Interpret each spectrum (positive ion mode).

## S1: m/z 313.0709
strong (>30%): 298.045 313.070 [C17H13O6+ precursor]
medium (5-30%): 269.041 [C15H9O5+ (loss of C2H4O)] 299.060
weak (<5%): 91.046 108.011 116.057 119.048 [C8H7O+] 122.999 270.049 281.080 297.050 300.049 311.162
C17H13O6+; most likely C17H12O6 as [M+H]+. No structure assigned. Elutes at 13.0 min.

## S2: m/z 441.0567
strong (>30%): 441.057 [C18H13ClF3N4O4+ precursor]
medium (5-30%): 258.085 296.021 303.010 304.001 323.027 332.014 335.031 379.030 [C17H10ClF2N2O4+ (loss of CH3FN2)] 381.016 397.019 [C17H9ClF3N2O4+ (loss of CH4N2)] 423.043 [C18H11ClF3N4O3+ (loss of H2O)] 425.043 439.204
Delafloxacin, Nc1nc(-n2cc(C(=O)O)c(=O)c3cc(F)c(N4CC(O)C4)c(Cl)c32)c(F)cc1F; C18H12ClF3N4O4, [M+H]+. No standard was run. Elutes at 13.7 min.
Candidates for C18H12ClF3N4O4 [M+H]+, with the chance of each: Delafloxacin, Nc1nc(-n2cc(C(=O)O)c(=O)c3cc(F)c(N4CC(O)C4)c(Cl)c32)c(F)cc1F 1.00 | other 0.00

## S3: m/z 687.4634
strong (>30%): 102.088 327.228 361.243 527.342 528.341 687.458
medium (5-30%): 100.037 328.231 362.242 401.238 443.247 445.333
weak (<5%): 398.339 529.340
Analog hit: a known compound | CC(=O)NCCCCCN(O)C(=O)CCC(=O)NCCCCCN(O)C(=O)CCC(=O)NCCCCCN(O)C(C)=O | [M+H]+ | delta +84.0939 | +C6H12. Likely C33H62N6O9, observed as [M+H]+. The scaffold is a hypothesis. Elutes at 14.0 min.

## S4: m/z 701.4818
strong (>30%): 361.244 541.357 701.479 [C34H65N6O9+ precursor]
medium (5-30%): 100.038 102.090 341.243 342.245 362.244 401.242 459.344 542.361
weak (<5%): 402.236 [C17H32N5O6+] 443.252 543.368
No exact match. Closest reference: C2 acyl DFO-D, CCC(=O)N(O)CCCCCNC(=O)CCC(=O)N(O)CCCCCNC(=O)CCC(=O)N(O)CCCCCNC(C)=O ([M+H]+ 617.3869), shifted by +84.0939 (+C6H12). So [M+H]+ of C34H64N6O9. The link is tentative. Elutes at 15.2 min.

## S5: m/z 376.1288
strong (>30%): 330.123 [C20H16N3O2+ (loss of CH2O2)] 376.131 [C21H18N3O4+ precursor]
medium (5-30%): 167.061 [C11H7N2+] 331.125 374.205
weak (<5%): 107.049 109.105 168.089 288.081 311.231 312.119 314.076 357.193 358.180
C21H18N3O4+; most likely C21H17N3O4 as [M+H]+. No structure assigned. Elutes at 16.0 min.
Candidates for C21H17N3O4 [M+H]+, with the chance of each: O=C(NC(Cc1ccc(O)cc1)C(=O)O)c1cc2c(cn1)[nH]c1ccccc12 0.17 | O=C(NC(Cc1ccc(O)cc1)C(=O)O)c1nccc2c1[nH]c1ccccc12 (in silico) 0.10 | other 0.73

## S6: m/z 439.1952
strong (>30%): 280.143 [C17H18N3O+] 308.143
medium (5-30%): 281.144 309.141 439.191 [C23H27N4O5+ precursor]
weak (<5%): 125.039 269.080 282.143 283.121 437.284
C23H27N4O5+; most likely C23H26N4O5 as [M+H]+. No structure assigned. Elutes at 16.3 min.

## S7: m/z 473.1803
strong (>30%): 314.129 [C20H16N3O+]
medium (5-30%): 315.130 342.127 343.120
weak (<5%): 96.037 296.112 316.130 344.127 455.278 471.248
C26H25N4O5+; most likely C26H24N4O5 as [M+H]+. No structure assigned. Class: Carboxylic acids and derivatives. Elutes at 16.4 min.

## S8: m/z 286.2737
strong (>30%): 268.264 [C17H34NO+ (loss of H2O)]
medium (5-30%): 269.264 286.272 [C17H36NO2+ precursor]
weak (<5%): 100.075 [C5H10NO+]
C17H36NO2+; most likely C17H35NO2 as [M+H]+. No structure assigned. Elutes at 16.8 min.

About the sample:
Organism or sample type: Bacteria (unidentified marine isolate)
MS platform: micrOTOF-Q II
Study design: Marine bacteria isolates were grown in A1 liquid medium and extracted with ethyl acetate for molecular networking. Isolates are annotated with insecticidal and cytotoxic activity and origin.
Run details: material: bacterial culture extract; method: C18 reverse phase, ESI positive, micrOTOF-Q II; medium: A1 liquid medium; insecticidal activity class: C; extract: ethyl acetate
Dataset: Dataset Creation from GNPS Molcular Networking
Keywords: Marine, Bacteria
Accession: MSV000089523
